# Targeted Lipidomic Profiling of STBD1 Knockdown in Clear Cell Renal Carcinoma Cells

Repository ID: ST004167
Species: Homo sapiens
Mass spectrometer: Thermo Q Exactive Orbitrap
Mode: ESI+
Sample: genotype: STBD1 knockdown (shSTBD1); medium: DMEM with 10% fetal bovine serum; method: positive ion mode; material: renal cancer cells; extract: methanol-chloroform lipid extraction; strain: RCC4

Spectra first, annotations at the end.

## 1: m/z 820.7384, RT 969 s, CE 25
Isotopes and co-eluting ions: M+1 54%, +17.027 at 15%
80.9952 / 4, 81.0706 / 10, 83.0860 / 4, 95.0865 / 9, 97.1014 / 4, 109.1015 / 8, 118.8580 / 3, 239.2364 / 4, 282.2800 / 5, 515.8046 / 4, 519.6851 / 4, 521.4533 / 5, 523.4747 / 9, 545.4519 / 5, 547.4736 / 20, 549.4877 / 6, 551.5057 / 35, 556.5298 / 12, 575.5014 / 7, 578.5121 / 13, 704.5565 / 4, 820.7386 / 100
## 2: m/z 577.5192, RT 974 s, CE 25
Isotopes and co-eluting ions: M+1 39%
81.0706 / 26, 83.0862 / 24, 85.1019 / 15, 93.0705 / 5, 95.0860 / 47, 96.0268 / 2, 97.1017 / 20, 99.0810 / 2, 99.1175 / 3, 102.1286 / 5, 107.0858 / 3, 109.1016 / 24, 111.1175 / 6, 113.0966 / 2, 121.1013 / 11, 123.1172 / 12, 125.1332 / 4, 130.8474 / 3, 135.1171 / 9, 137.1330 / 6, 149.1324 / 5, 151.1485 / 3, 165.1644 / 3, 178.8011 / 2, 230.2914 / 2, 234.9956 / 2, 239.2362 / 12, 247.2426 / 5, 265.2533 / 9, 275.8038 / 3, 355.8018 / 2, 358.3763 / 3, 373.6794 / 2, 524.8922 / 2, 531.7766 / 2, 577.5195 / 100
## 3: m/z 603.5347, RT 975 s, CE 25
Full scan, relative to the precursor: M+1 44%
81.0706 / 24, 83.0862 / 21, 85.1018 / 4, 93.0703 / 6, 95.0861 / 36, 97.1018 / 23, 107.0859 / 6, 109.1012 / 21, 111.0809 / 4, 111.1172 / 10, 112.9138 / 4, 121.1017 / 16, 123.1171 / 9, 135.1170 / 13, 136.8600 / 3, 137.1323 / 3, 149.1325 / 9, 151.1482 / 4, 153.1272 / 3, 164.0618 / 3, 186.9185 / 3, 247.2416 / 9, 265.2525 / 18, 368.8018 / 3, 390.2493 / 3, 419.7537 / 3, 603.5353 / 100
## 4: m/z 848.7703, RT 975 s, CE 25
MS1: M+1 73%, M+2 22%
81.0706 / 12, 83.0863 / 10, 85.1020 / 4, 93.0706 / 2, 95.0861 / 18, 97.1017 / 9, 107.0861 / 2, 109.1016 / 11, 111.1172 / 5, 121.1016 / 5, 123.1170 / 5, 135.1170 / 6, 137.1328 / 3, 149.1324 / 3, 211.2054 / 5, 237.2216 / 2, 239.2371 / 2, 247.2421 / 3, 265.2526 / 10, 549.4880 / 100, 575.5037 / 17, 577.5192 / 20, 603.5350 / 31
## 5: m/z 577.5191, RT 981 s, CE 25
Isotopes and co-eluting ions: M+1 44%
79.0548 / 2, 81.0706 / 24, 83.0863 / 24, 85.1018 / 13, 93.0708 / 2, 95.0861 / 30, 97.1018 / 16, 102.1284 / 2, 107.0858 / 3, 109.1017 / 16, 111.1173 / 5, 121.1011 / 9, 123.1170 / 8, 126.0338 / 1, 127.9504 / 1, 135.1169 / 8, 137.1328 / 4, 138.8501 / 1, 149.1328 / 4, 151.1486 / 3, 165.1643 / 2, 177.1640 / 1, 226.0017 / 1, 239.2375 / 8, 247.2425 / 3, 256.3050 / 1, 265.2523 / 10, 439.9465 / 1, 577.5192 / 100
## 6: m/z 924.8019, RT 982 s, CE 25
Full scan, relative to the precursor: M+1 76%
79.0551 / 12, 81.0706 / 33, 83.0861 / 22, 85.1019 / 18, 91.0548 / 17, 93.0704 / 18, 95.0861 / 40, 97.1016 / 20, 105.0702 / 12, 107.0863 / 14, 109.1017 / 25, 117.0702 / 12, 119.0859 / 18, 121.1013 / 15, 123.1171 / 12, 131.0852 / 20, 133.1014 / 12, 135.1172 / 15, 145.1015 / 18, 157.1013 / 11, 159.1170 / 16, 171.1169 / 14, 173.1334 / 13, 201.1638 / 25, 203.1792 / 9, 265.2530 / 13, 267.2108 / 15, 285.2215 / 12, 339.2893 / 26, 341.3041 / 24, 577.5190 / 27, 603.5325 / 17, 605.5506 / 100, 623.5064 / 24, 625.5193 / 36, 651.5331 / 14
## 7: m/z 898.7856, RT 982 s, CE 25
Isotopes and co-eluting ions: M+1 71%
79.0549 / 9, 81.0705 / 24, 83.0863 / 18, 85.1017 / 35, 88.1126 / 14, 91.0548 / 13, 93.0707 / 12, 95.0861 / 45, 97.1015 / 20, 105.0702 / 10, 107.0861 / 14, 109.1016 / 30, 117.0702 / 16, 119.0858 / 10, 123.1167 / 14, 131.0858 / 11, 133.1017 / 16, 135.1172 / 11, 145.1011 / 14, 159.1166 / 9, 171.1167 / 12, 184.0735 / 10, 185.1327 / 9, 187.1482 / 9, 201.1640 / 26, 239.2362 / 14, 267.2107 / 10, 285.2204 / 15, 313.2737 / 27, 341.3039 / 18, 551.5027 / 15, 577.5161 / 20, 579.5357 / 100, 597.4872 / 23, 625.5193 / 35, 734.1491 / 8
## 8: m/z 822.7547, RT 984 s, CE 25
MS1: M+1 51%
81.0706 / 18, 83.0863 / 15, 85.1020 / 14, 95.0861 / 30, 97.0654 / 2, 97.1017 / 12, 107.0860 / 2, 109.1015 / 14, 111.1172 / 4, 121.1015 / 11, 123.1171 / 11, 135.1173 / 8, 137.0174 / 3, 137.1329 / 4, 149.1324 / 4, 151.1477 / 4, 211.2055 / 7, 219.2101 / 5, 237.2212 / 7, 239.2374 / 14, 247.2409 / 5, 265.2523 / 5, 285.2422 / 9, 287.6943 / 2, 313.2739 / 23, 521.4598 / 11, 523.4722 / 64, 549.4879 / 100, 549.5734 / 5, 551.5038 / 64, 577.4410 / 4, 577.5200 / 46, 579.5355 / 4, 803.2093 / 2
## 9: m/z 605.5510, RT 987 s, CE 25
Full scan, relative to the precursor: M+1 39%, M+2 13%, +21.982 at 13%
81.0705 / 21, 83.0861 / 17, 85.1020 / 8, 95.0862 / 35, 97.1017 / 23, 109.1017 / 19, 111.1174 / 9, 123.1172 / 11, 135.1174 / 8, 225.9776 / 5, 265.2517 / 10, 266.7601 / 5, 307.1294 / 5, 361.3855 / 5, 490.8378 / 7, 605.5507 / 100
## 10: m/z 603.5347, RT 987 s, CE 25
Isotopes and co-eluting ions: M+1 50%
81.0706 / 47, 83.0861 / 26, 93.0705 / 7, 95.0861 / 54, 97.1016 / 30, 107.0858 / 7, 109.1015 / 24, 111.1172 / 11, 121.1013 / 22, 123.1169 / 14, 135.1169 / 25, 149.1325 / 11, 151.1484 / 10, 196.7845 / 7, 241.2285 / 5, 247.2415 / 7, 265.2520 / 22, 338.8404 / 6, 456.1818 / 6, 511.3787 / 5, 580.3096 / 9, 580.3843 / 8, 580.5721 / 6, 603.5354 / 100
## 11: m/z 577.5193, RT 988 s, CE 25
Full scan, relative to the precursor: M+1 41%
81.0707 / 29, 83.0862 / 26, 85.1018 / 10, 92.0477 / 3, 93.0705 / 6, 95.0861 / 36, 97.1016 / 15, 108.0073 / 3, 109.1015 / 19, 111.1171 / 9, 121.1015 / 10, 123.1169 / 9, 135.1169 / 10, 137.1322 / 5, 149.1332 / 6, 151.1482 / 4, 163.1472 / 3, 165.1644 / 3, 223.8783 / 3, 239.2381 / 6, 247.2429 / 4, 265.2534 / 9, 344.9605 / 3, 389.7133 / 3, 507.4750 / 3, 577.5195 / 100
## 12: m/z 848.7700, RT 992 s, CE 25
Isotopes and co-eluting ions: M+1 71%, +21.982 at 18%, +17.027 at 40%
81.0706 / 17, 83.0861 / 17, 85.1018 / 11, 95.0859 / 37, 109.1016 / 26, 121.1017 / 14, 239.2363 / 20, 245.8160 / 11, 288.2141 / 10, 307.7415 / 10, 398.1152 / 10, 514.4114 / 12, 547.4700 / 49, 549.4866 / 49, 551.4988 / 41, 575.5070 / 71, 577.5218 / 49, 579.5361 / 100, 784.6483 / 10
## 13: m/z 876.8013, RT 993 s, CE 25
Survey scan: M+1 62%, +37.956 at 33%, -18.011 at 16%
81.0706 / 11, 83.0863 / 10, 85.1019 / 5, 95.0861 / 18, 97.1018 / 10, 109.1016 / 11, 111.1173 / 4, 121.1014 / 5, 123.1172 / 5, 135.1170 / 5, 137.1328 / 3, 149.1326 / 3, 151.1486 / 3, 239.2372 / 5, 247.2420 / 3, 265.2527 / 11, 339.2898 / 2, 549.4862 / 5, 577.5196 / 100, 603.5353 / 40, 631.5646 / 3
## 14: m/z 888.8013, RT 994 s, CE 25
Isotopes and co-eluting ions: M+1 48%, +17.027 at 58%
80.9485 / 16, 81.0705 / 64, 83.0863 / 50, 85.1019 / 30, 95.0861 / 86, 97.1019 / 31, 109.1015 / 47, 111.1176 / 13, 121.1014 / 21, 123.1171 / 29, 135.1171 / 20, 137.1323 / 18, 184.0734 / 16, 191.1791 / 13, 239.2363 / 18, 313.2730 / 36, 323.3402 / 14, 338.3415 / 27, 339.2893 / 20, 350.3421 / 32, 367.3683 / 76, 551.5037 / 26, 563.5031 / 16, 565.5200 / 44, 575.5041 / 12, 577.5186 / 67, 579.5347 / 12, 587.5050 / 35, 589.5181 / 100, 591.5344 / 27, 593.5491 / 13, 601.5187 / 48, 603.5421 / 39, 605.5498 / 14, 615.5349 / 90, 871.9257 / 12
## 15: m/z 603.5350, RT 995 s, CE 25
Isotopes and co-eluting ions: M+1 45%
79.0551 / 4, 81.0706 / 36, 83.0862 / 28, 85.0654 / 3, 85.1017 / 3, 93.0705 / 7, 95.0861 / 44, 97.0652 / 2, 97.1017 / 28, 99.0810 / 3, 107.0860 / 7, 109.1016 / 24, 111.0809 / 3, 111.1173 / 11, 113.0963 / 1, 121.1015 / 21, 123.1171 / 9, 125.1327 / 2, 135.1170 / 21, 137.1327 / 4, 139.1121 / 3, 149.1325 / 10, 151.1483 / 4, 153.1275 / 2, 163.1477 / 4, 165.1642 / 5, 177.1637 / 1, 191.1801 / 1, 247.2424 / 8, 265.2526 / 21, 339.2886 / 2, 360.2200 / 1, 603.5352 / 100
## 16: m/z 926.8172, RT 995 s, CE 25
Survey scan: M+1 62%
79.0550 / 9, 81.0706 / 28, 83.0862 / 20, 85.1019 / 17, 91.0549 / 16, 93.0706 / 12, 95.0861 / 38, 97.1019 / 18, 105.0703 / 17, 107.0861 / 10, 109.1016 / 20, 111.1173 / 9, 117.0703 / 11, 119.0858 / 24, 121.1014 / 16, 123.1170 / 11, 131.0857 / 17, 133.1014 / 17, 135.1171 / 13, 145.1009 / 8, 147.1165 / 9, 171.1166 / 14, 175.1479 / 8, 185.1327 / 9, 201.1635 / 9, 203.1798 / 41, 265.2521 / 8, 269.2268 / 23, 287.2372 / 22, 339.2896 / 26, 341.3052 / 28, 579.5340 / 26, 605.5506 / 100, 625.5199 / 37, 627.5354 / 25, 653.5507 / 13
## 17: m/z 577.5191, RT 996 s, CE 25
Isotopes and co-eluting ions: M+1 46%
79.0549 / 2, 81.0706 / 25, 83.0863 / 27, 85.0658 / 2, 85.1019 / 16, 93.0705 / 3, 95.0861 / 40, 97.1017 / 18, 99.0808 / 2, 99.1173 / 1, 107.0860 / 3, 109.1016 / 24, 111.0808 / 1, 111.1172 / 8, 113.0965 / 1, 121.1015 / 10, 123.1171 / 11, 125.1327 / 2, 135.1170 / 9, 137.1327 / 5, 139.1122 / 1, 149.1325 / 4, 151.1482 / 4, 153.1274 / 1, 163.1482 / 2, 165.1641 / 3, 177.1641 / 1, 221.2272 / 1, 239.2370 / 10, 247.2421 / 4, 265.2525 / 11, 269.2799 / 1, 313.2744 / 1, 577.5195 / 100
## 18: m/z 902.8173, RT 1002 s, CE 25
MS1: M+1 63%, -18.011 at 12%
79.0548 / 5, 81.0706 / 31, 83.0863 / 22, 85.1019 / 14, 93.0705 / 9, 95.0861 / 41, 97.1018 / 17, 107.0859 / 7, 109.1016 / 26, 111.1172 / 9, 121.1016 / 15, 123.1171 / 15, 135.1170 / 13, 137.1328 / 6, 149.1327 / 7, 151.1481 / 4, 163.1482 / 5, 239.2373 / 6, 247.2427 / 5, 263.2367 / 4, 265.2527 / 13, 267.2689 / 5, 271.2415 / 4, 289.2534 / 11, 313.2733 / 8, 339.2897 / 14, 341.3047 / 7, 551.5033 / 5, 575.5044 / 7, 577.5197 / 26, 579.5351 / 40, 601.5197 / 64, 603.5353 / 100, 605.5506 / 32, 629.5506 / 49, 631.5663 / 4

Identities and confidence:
1 (820.7384): triacylglycerol; TG 48:2; C51H94O6; [M+NH4]+. Sum composition; the individual chains are not resolved.
Peaks:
81.0706 C6H9+
83.0860 C6H11+
95.0865 C7H11+
97.1014 C7H13+
109.1015 C8H13+
282.2800 C18H36NO+
523.4747 C33H63O4+
547.4736 C35H63O4+
551.5057 C35H67O4+
820.7386 C51H98NO6+ precursor
2 (577.5192): Ion formula C37H69O4+; adduct and structure open. Likely class: Glycerolipids.
Peaks:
81.0706 C6H9+
83.0862 C6H11+
85.1019 C6H13+
93.0705 C7H9+
95.0860 C7H11+
97.1017 C7H13+
99.0810 C6H11O+
99.1175 C7H15+
107.0858 C8H11+
109.1016 C8H13+
111.1175 C8H15+
113.0966 C7H13O+
121.1013 C9H13+
123.1172 C9H15+
125.1332 C9H17+
135.1171 C10H15+
137.1330 C10H17+
149.1324 C11H17+
151.1485 C11H19+
165.1644 C12H21+
247.2426 C18H31+
265.2533 C18H33O+
577.5195 C37H69O4+ precursor
3 (603.5347): Ion formula C39H71O4+; adduct and structure open. Likely class: Glycerolipids. Confidence 1.00.
Peaks:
81.0706 C6H9+
83.0862 C6H11+
85.1018 C6H13+
93.0703 C7H9+
95.0861 C7H11+
97.1018 C7H13+
107.0859 C8H11+
109.1012 C8H13+
111.0809 C7H11O+
111.1172 C8H15+
121.1017 C9H13+
123.1171 C9H15+
135.1170 C10H15+
137.1323 C10H17+
149.1325 C11H17+
151.1482 C11H19+
153.1272 C10H17O+
603.5353 C39H71O4+ precursor
4 (848.7703): [M+NH4]+ of TG 50:2, C53H98O6 (rule-based lipid annotation).
Peaks:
81.0706 C6H9+
83.0863 C6H11+
85.1020 C6H13+
95.0861 C7H11+
97.1017 C7H13+
109.1016 C8H13+
111.1172 C8H15+
121.1016 C9H13+
123.1170 C9H15+
135.1170 C10H15+
5 (577.5191): Ion formula C37H69O4+; adduct and structure open. Likely class: Glycerolipids.
Peaks:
79.0548 C6H7+
81.0706 C6H9+
83.0863 C6H11+
85.1018 C6H13+
93.0708 C7H9+
95.0861 C7H11+
97.1018 C7H13+
107.0858 C8H11+
109.1017 C8H13+
111.1173 C8H15+
121.1011 C9H13+
123.1170 C9H15+
135.1169 C10H15+
137.1328 C10H17+
149.1328 C11H17+
151.1486 C11H19+
165.1643 C12H21+
177.1640 C13H21+
239.2375 C16H31O+
247.2425 C18H31+
577.5192 C37H69O4+ precursor
6 (924.8019): triacylglycerol; TG 56:6; C59H102O6; [M+NH4]+.
Peaks:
79.0551 C6H7+
81.0706 C6H9+
83.0861 C6H11+
85.1019 C6H13+
91.0548 C7H7+
93.0704 C7H9+
95.0861 C7H11+
97.1016 C7H13+
105.0702 C8H9+
107.0863 C8H11+
109.1017 C8H13+
117.0702 C9H9+
119.0859 C9H11+
121.1013 C9H13+
123.1171 C9H15+
131.0852 C10H11+
133.1014 C10H13+
135.1172 C10H15+
145.1015 C11H13+
157.1013 C12H13+
159.1170 C12H15+
171.1169 C13H15+
173.1334 C13H17+
201.1638 C15H21+
265.2530 C18H33O+
623.5064 C41H67O4+
7 (898.7856): Ion formula C57H104NO6+; adduct and structure open. Likely class: Glycerolipids. Confidence 0.99.
Peaks:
79.0549 C6H7+
81.0705 C6H9+
83.0863 C6H11+
85.1017 C6H13+
91.0548 C7H7+
93.0707 C7H9+
95.0861 C7H11+
97.1015 C7H13+
105.0702 C8H9+
107.0861 C8H11+
109.1016 C8H13+
117.0702 C9H9+
119.0858 C9H11+
123.1167 C9H15+
131.0858 C10H11+
133.1017 C10H13+
135.1172 C10H15+
145.1011 C11H13+
159.1166 C12H15+
171.1167 C13H15+
184.0735 C9H12O4+•
185.1327 C14H17+
187.1482 C14H19+
201.1640 C15H21+
579.5357 C37H71O4+
8 (822.7547): Level 3: TG 48:1 | C51H96O6 | [M+NH4]+.
Peaks:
81.0706 C6H9+
83.0863 C6H11+
85.1020 C6H13+
95.0861 C7H11+
97.1017 C7H13+
109.1015 C8H13+
121.1015 C9H13+
123.1171 C9H15+
135.1173 C10H15+
239.2374 C16H31O+
521.4598 C33H61O4+
577.5200 C37H69O4+
9 (605.5510): Ion formula C39H73O4+; adduct and structure open. Likely class: Glycerolipids. Confidence 1.00.
Peaks:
81.0705 C6H9+
83.0861 C6H11+
85.1020 C6H13+
95.0862 C7H11+
97.1017 C7H13+
109.1017 C8H13+
111.1174 C8H15+
123.1172 C9H15+
135.1174 C10H15+
361.3855 C26H49+
605.5507 C39H73O4+ precursor
10 (603.5347): Ion formula C39H71O4+; adduct and structure open. Likely class: Glycerolipids. Confidence 1.00.
Peaks:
81.0706 C6H9+
83.0861 C6H11+
93.0705 C7H9+
95.0861 C7H11+
97.1016 C7H13+
107.0858 C8H11+
109.1015 C8H13+
111.1172 C8H15+
121.1013 C9H13+
123.1169 C9H15+
135.1169 C10H15+
149.1325 C11H17+
151.1484 C11H19+
603.5354 C39H71O4+ precursor
11 (577.5193): Ion formula C37H69O4+; adduct and structure open. Likely class: Glycerolipids. Confidence 1.00.
Peaks:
81.0707 C6H9+
83.0862 C6H11+
85.1018 C6H13+
93.0705 C7H9+
95.0861 C7H11+
97.1016 C7H13+
109.1015 C8H13+
111.1171 C8H15+
121.1015 C9H13+
123.1169 C9H15+
135.1169 C10H15+
137.1322 C10H17+
149.1332 C11H17+
151.1482 C11H19+
165.1644 C12H21+
239.2381 C16H31O+
247.2429 C18H31+
265.2534 C18H33O+
577.5195 C37H69O4+ precursor
12 (848.7700): Tentative composition C53H102NO6+.
Peaks:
81.0706 C6H9+
83.0861 C6H11+
85.1018 C6H13+
95.0859 C7H11+
109.1016 C8H13+
121.1017 C9H13+
514.4114 C29H56NO6+
575.5070 C37H67O4+
577.5218 C37H69O4+
579.5361 C37H71O4+
13 (876.8013): triacylglycerol; TG 52:2; C55H102O6; [M+NH4]+.
Peaks:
81.0706 C6H9+
83.0863 C6H11+
85.1019 C6H13+
95.0861 C7H11+
97.1018 C7H13+
109.1016 C8H13+
121.1014 C9H13+
123.1172 C9H15+
135.1170 C10H15+
239.2372 C16H31O+
14 (888.8013): triacylglycerol; TG 53:3; C56H102O6; [M+NH4]+. Only the total of carbons and double bonds is known.
Peaks:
81.0705 C6H9+
83.0863 C6H11+
85.1019 C6H13+
95.0861 C7H11+
97.1019 C7H13+
109.1015 C8H13+
111.1176 C8H15+
121.1014 C9H13+
123.1171 C9H15+
135.1171 C10H15+
137.1323 C10H17+
565.5200 C36H69O4+
587.5050 C38H67O4+
15 (603.5350): Ion formula C39H71O4+; adduct and structure open. Likely class: Glycerolipids.
Peaks:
79.0551 C6H7+
81.0706 C6H9+
83.0862 C6H11+
85.0654 C5H9O+
85.1017 C6H13+
93.0705 C7H9+
95.0861 C7H11+
97.1017 C7H13+
99.0810 C6H11O+
107.0860 C8H11+
109.1016 C8H13+
111.0809 C7H11O+
111.1173 C8H15+
121.1015 C9H13+
123.1171 C9H15+
125.1327 C9H17+
135.1170 C10H15+
137.1327 C10H17+
139.1121 C9H15O+
149.1325 C11H17+
151.1483 C11H19+
153.1275 C10H17O+
165.1642 C12H21+
247.2424 C18H31+
603.5352 C39H71O4+ precursor
16 (926.8172): Level 3: TG 56:5 | C59H104O6 | [M+NH4]+. Sum composition; the individual chains are not resolved.
Peaks:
79.0550 C6H7+
81.0706 C6H9+
83.0862 C6H11+
85.1019 C6H13+
91.0549 C7H7+
93.0706 C7H9+
95.0861 C7H11+
97.1019 C7H13+
105.0703 C8H9+
107.0861 C8H11+
109.1016 C8H13+
111.1173 C8H15+
117.0703 C9H9+
119.0858 C9H11+
121.1014 C9H13+
123.1170 C9H15+
131.0857 C10H11+
133.1014 C10H13+
135.1171 C10H15+
185.1327 C14H17+
203.1798 C15H23+
269.2268 C20H29+
625.5199 C41H69O4+
17 (577.5191): Ion formula C37H69O4+; adduct and structure open. Likely class: Glycerolipids.
Peaks:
79.0549 C6H7+
81.0706 C6H9+
83.0863 C6H11+
85.0658 C5H9O+
85.1019 C6H13+
93.0705 C7H9+
95.0861 C7H11+
97.1017 C7H13+
99.0808 C6H11O+
107.0860 C8H11+
109.1016 C8H13+
111.1172 C8H15+
121.1015 C9H13+
123.1171 C9H15+
125.1327 C9H17+
135.1170 C10H15+
137.1327 C10H17+
149.1325 C11H17+
151.1482 C11H19+
163.1482 C12H19+
165.1641 C12H21+
577.5195 C37H69O4+ precursor
18 (902.8173): triacylglycerol; TG 54:3; C57H104O6; [M+NH4]+. Only the total of carbons and double bonds is known.
Peaks:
79.0548 C6H7+
81.0706 C6H9+
83.0863 C6H11+
85.1019 C6H13+
93.0705 C7H9+
95.0861 C7H11+
97.1018 C7H13+
107.0859 C8H11+
109.1016 C8H13+
111.1172 C8H15+
121.1016 C9H13+
123.1171 C9H15+
135.1170 C10H15+
137.1328 C10H17+
149.1327 C11H17+
151.1481 C11H19+
163.1482 C12H19+
239.2373 C16H31O+
247.2427 C18H31+
267.2689 C18H35O+
289.2534 C20H33O+
575.5044 C37H67O4+
